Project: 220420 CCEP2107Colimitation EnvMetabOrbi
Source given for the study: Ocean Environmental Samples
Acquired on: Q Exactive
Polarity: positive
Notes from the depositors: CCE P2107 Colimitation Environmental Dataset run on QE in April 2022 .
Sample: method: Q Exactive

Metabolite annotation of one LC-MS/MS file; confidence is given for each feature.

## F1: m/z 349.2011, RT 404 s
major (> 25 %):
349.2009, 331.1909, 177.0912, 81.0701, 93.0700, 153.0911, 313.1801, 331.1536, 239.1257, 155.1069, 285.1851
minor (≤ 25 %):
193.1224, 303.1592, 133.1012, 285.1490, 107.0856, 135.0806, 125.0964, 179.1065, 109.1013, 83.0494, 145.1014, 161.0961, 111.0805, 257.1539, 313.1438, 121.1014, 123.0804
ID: The ion is C20H29O5+.

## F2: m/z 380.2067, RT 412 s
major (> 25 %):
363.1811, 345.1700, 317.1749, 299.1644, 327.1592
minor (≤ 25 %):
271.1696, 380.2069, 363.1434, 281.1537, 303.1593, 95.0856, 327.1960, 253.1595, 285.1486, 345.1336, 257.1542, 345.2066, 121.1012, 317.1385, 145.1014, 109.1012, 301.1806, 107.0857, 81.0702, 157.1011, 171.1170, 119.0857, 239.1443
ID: Ion C20H30NO6+, likely [M+NH4]+ of C20H26O6; structure open.

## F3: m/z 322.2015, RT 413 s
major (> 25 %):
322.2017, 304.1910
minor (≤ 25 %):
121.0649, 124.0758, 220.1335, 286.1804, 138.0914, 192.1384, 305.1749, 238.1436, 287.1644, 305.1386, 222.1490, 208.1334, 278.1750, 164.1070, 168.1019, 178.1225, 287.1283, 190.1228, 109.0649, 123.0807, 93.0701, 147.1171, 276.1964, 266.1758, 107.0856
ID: The ion is C18H28NO4+.
